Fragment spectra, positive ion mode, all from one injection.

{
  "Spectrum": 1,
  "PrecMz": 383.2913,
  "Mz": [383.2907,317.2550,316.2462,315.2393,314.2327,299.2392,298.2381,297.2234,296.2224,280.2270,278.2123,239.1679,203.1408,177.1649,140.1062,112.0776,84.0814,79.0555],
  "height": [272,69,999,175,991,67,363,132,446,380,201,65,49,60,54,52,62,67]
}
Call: Not annotated. Retention time: 216 s.

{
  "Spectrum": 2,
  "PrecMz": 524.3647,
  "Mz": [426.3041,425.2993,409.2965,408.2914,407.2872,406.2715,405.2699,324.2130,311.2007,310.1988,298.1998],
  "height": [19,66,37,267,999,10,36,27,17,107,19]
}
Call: Unassigned. Retention time: 241 s.

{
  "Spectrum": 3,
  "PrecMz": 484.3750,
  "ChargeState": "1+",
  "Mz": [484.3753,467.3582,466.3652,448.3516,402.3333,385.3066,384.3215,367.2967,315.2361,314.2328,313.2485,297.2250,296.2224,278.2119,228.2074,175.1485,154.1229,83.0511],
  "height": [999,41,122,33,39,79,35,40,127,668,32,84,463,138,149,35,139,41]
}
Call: Formula only (level 4): C26H49N3O5, [M+H]+. Retention time: 253 s.
Assigned peaks: 154.1229 C9H16NO+ | 175.1485 C13H19+ | 228.2074 C12H26N3O+ | 278.2119 C17H28NO2+ | 296.2224 C17H30NO3+ (C9H20N2O2 lost) | 313.2485 C17H33N2O3+ (C9H17NO2 lost) | 314.2328 C17H32NO4+ (C9H18N2O lost) | 367.2967 C21H39N2O3+ (C5H11NO2 lost) | 384.3215 C21H42N3O3+ (C5H8O2 lost) | 385.3066 C21H41N2O4+ (C5H9NO lost) | 402.3333 C21H44N3O4+ (C5H6O lost) | 466.3652 C26H48N3O4+ (H2O lost) | 484.3753 precursor

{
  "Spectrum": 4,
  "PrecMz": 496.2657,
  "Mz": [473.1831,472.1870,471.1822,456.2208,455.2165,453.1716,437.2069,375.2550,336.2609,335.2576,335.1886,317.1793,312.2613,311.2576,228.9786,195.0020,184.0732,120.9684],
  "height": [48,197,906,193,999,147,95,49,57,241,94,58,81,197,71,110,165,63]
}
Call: Unassigned. Retention time: 388 s.

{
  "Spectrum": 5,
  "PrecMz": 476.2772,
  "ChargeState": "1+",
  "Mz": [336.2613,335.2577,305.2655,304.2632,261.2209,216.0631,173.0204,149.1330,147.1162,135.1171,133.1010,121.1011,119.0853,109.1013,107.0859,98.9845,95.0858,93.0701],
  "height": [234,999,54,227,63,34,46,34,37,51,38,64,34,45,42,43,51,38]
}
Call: [M+H]+ of LPE 18:3, C23H42NO7P (rule-based lipid annotation). Retention time: 389 s.
Assigned peaks: 95.0858 C7H11+ | 98.9845 H4O4P+ | 107.0859 C8H11+ | 109.1013 C8H13+ | 121.1011 C9H13+ | 135.1171 C10H15+ | 173.0204 C3H10O6P+ | 261.2209 C18H29O+ | 304.2632 C20H34NO+ (C3H9O6P lost) | 335.2577 C21H35O3+ (C2H8NO4P lost)

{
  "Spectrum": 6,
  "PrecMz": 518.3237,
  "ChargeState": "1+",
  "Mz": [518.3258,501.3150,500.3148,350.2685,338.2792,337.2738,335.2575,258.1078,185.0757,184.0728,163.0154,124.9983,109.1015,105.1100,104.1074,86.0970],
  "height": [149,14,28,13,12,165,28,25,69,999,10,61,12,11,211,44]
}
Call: Fragments are those of a lysophosphatidylcholine. Mass fits LPC 18:3, C26H48NO7P, as [M+H]+. Retention time: 392 s.
Assigned peaks: 86.0970 C5H12N+ | 104.1074 C5H14NO+ | 184.0728 C5H15NO4P+ | 337.2738 C21H37O3+ (C5H12NO4P lost) | 518.3258 precursor

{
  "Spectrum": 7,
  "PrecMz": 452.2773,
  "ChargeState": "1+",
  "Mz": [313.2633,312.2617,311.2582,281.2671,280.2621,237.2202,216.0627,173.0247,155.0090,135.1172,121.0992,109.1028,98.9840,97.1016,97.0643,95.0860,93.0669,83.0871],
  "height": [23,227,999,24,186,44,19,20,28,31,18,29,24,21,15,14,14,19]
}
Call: lysophosphatidylethanolamine; LPE 16:1; C21H42NO7P; [M+H]+. The chain is known only by its carbons and double bonds. Retention time: 394 s.
Assigned peaks: 311.2582 C19H35O3+ (C2H8NO4P lost)

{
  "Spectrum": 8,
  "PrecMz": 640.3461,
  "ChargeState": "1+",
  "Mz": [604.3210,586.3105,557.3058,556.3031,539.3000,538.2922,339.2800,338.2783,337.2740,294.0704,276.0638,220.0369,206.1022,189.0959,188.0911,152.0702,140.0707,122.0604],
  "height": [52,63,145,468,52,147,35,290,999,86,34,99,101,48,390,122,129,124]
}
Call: Ion C29H55NO12P+, likely [M+H]+ of C29H54NO12P; structure open. Likely class: Glycerophospholipids. Confidence 0.98. Retention time: 399 s.
Assigned peaks: 122.0604 C7H8NO+ | 140.0707 C7H10NO2+ | 152.0702 C8H10NO2+ | 188.0911 C8H14NO4+ | 206.1022 C8H16NO5+ | 220.0369 C7H11NO5P+ | 337.2740 C21H37O3+ | 538.2922 C28H45NO7P+ (CH10O5 lost) | 539.3000 C25H48O10P+ (C4H7NO2 lost) | 556.3031 C28H47NO8P+ (CH8O4 lost)
Ranked candidates for C29H54NO12P [M+H]+: CCCCCC=CCC=CCCCCCCCC(=O)OCC(O)COP(=O)(O)OCCNCC1(O)OCC(O)C(O)C1O (44%) | CCCCCC=CCC=CCCCCCCCC(=O)OC(CO)COP(=O)(O)OCCNCC1(O)OCC(O)C(O)C1O (27%) | Hexosyl LPE 18:2, CCCCCC=CCC=CCCCCCCCC(=O)OC(CO)COP(=O)(O)OCCNC1OC(CO)C(O)C(O)C1O (6%) | other (23%)

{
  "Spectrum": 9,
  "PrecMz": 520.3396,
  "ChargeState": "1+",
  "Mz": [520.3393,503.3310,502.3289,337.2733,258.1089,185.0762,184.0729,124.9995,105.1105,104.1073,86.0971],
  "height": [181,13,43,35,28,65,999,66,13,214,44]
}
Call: LPC 18:2, C26H50NO7P, [M+H]+; lysophosphatidylcholine by its class-specific fragments. Retention time: 410 s.
Assigned peaks: 86.0971 C5H12N+ | 104.1073 C5H14NO+ | 124.9995 C2H6O4P+ | 184.0729 C5H15NO4P+ | 502.3289 C26H49NO6P+ (H2O lost) | 520.3393 precursor

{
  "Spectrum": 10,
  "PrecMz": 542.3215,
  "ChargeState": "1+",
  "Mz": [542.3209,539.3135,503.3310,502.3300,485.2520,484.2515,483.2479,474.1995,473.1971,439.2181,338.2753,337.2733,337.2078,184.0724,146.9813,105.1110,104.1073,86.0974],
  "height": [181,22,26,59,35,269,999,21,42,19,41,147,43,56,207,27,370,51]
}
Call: Ion C26H50NNaO7P+, likely [M+Na]+ of C26H50NO7P; structure open. Likely class: Glycerophospholipids. Confidence 0.99. Retention time: 410 s.
Assigned peaks: 86.0974 C5H12N+ | 104.1073 C5H14NO+ | 146.9813 C2H5NaO4P+ | 337.2733 C21H37O3+ | 483.2479 C23H41NaO7P+ (C3H9N lost) | 502.3300 C26H49NO6P+ (HNaO lost)

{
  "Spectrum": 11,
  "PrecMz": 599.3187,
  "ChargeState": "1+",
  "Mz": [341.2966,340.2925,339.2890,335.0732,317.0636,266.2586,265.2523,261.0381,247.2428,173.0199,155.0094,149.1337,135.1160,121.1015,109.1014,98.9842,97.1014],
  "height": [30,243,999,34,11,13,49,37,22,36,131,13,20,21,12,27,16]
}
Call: Ion C27H52O12P+, likely [M+H]+ of C27H51O12P; structure open. Likely class: Glycerophospholipids. Confidence 0.99. Retention time: 417 s.
Assigned peaks: 265.2523 C18H33O+ | 339.2890 C21H39O3+

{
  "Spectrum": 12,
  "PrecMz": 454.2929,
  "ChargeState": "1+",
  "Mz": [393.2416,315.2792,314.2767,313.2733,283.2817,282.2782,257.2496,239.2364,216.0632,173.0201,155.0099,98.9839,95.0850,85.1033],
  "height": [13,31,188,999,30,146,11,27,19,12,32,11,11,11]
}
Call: Fragments are those of a lysophosphatidylethanolamine. Mass fits LPE 16:0, C21H44NO7P, as [M+H]+. Retention time: 417 s.
Assigned peaks: 282.2782 C18H36NO+ (C3H9O6P lost) | 313.2733 C19H37O3+ (C2H8NO4P lost)

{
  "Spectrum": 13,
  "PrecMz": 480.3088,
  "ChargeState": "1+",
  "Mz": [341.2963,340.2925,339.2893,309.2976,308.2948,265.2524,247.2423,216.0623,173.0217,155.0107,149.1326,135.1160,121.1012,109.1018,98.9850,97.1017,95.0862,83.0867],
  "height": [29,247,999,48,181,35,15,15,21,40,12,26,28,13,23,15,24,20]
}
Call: LPE 18:1, C23H46NO7P, [M+H]+; lysophosphatidylethanolamine by its class-specific fragments. Retention time: 429 s.
Assigned peaks: 308.2948 C20H38NO+ (C3H9O6P lost) | 339.2893 C21H39O3+ (C2H8NO4P lost)

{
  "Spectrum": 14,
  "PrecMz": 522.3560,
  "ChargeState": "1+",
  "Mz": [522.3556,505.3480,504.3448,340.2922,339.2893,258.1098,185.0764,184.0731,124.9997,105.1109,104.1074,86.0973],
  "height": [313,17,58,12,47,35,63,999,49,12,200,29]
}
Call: LPC 18:1, C26H52NO7P, [M+H]+; lysophosphatidylcholine by its class-specific fragments. Retention time: 430 s.
Assigned peaks: 104.1074 C5H14NO+ | 124.9997 C2H6O4P+ | 184.0731 C5H15NO4P+ | 339.2893 C21H39O3+ (C5H14NO4P lost) | 504.3448 C26H51NO6P+ (H2O lost) | 522.3556 precursor

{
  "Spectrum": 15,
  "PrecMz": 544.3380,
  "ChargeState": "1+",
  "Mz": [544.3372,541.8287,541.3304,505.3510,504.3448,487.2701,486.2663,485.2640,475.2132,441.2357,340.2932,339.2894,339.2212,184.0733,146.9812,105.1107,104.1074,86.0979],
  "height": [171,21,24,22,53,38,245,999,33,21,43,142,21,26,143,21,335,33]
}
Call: Level 3: C26H52NO7P | [M+Na]+ | LPC 18:1 or isomer. Belongs to lysophosphatidylcholine. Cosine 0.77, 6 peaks. Retention time: 432 s.
Assigned peaks: 104.1074 C5H14NO+ | 146.9812 C2H5NaO4P+ | 339.2894 C21H39O3+ | 485.2640 C23H43NaO7P+ (C3H9N lost)

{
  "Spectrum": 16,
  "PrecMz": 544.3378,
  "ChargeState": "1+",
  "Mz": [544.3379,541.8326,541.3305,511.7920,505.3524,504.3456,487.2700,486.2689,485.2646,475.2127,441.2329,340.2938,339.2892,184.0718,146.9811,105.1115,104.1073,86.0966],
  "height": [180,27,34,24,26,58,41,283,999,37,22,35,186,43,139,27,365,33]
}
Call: [M+Na]+ of C26H52NO7P. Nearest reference: LPC 18:1; the fit is partial. Compound class: lysophosphatidylcholine. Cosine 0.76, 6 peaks. Retention time: 433 s.
Assigned peaks: 86.0966 C5H12N+ | 104.1073 C5H14NO+ | 146.9811 C2H5NaO4P+ | 339.2892 C21H39O3+ | 485.2646 C23H43NaO7P+ (C3H9N lost)

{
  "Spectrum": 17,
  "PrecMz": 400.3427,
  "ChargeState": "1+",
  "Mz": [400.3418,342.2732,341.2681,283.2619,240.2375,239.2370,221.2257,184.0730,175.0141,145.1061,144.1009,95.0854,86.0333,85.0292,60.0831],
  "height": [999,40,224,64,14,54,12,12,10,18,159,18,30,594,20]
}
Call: Lipid CAR 16:0 (C23H45NO4, [M+H]+), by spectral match. Compound class: acylcarnitine. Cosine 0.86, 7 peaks. Retention time: 442 s.
Assigned peaks: 85.0292 C4H5O2+ | 95.0854 C7H11+ | 221.2257 C16H29+ (C7H17NO4 lost) | 239.2370 C16H31O+ (C7H15NO3 lost) | 341.2681 C20H37O4+ (C3H9N lost) | 400.3418 precursor

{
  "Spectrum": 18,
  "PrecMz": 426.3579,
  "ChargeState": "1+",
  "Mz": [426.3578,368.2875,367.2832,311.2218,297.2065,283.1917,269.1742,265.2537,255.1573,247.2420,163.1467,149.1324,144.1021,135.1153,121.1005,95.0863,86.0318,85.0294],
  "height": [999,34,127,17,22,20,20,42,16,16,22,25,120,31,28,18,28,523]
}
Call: Level 3: CAR 18:1 | C25H47NO4 | [M+H]+. Retention time: 452 s.
Assigned peaks: 85.0294 C4H5O2+ | 121.1005 C9H13+ | 144.1021 C7H14NO2+ | 149.1324 C11H17+ | 265.2537 C18H33O+ (C7H15NO3 lost) | 297.2065 C17H29O4+ (C8H19N lost) | 367.2832 C22H39O4+ (C3H9N lost) | 426.3578 precursor

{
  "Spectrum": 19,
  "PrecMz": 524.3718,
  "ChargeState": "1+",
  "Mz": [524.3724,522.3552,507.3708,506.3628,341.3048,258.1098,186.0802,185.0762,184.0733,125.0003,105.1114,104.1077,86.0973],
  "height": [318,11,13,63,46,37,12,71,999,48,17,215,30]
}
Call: Lipid: LPC 18:0 (C26H54NO7P, [M+H]+). Retention time: 457 s.
Assigned peaks: 104.1077 C5H14NO+ | 125.0003 C2H6O4P+ | 184.0733 C5H15NO4P+ | 341.3048 C21H41O3+ (C5H14NO4P lost) | 506.3628 C26H53NO6P+ (H2O lost) | 524.3724 precursor

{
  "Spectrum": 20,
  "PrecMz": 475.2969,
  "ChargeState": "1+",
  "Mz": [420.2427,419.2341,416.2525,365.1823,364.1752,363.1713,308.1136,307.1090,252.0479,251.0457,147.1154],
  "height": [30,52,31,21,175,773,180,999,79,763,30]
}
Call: Ion C28H44O4P+, likely [M+H]+ of C28H43O4P; structure open. Likely class: Organic phosphoric acids and derivatives. Confidence 0.90. Retention time: 497 s.
Assigned peaks: 307.1090 C16H20O4P+ (C12H24 lost) | 363.1713 C20H28O4P+ (C8H16 lost) | 419.2341 C24H36O4P+ (C4H8 lost)
Ranked candidates for C28H43O4P [M+H]+: bis(2,4-ditert-butylphenyl) hydrogen phosphate, CC(C)(C)c1ccc(OP(=O)(O)Oc2ccc(C(C)(C)C)cc2C(C)(C)C)c(C(C)(C)C)c1 (30%) | bis(2,6-ditert-butylphenyl) hydrogen phosphate, CC(C)(C)c1cccc(C(C)(C)C)c1OP(=O)(O)Oc1c(C(C)(C)C)cccc1C(C)(C)C (7%) | CC(C)(C)CC(C)(C)c1ccc(OP(=O)(O)Oc2ccc(C(C)(C)CC(C)(C)C)cc2)cc1 (4%) | bis(3,5-ditert-butylphenyl) hydrogen phosphate, CC(C)(C)c1cc(OP(=O)(O)Oc2cc(C(C)(C)C)cc(C(C)(C)C)c2)cc(C(C)(C)C)c1 (3%) | other (56%)

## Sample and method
Source given for the study: food metagenome
MS platform: maXis
Study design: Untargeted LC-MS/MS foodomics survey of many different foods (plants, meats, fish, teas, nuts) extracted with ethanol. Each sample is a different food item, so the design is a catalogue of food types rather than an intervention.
Sample: setting: food; method: C18 RP-UHPLC, positive mode, Bruker maXis Impact; material: wax worm (center piece); food type: Worm; extract: ethanol
Title: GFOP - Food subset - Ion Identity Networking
